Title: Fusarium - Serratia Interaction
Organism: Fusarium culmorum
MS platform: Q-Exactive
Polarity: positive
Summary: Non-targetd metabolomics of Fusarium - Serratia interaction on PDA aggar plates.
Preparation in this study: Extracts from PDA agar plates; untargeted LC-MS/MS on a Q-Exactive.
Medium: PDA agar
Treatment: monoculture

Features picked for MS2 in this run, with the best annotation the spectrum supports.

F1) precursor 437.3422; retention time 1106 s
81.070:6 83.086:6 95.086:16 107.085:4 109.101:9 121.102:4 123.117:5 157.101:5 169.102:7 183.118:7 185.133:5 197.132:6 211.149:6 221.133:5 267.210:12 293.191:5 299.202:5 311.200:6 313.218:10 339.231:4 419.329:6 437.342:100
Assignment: Ion formula C30H45O2+; adduct and structure open.
Peak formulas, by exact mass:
m/z 81.070 C6H9+
m/z 83.086 C6H11+
m/z 95.086 C7H11+
m/z 107.085 C8H11+
m/z 109.101 C8H13+
m/z 121.102 C9H13+
m/z 123.117 C9H15+
m/z 157.101 C12H13+
m/z 169.102 C13H13+
m/z 183.118 C14H15+
m/z 185.133 C14H17+
m/z 197.132 C15H17+
m/z 211.149 C16H19+
m/z 221.133 C17H17+
m/z 267.210 C20H27+
m/z 293.191 C21H25O+
m/z 299.202 C20H27O2+
m/z 311.200 C21H27O2+
m/z 313.218 C21H29O2+
m/z 339.231 C23H31O2+ (C7H14 lost)
m/z 419.329 C30H43O+ (H2O lost)
m/z 437.342 C30H45O2+ precursor

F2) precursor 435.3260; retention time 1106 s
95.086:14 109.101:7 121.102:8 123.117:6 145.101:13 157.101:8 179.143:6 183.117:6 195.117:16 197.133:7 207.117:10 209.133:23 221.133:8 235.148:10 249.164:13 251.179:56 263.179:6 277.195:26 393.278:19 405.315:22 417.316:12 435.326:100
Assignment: Ion formula C30H43O2+; adduct and structure open.
Peak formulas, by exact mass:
m/z 95.086 C7H11+
m/z 109.101 C8H13+
m/z 121.102 C9H13+
m/z 123.117 C9H15+
m/z 145.101 C11H13+
m/z 157.101 C12H13+
m/z 179.143 C12H19O+
m/z 183.117 C14H15+
m/z 195.117 C15H15+
m/z 197.133 C15H17+
m/z 207.117 C16H15+
m/z 209.133 C16H17+
m/z 221.133 C17H17+
m/z 235.148 C18H19+
m/z 249.164 C19H21+
m/z 251.179 C19H23+
m/z 263.179 C20H23+
m/z 277.195 C21H25+
m/z 393.278 C27H37O2+ (C3H6 lost)
m/z 405.315 C29H41O+ (CH2O lost)
m/z 417.316 C30H41O+ (H2O lost)
m/z 435.326 C30H43O2+ precursor

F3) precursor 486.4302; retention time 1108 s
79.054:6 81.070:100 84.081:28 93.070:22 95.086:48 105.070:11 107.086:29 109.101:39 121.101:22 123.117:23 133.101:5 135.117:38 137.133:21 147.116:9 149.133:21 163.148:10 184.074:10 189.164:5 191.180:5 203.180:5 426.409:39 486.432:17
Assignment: C32H56NO2+; most likely C32H55NO2 as [M+H]+. No structure assigned.
Peak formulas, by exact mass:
m/z 79.054 C6H7+
m/z 81.070 C6H9+
m/z 84.081 C5H10N+
m/z 93.070 C7H9+
m/z 95.086 C7H11+
m/z 105.070 C8H9+
m/z 107.086 C8H11+
m/z 109.101 C8H13+
m/z 121.101 C9H13+
m/z 123.117 C9H15+
m/z 133.101 C10H13+
m/z 135.117 C10H15+
m/z 137.133 C10H17+
m/z 147.116 C11H15+
m/z 149.133 C11H17+
m/z 163.148 C12H19+
m/z 189.164 C14H21+
m/z 191.180 C14H23+
m/z 203.180 C15H23+
m/z 426.409 C30H52N+ (C2H4O2 lost)
m/z 486.432 C32H56NO2+ precursor
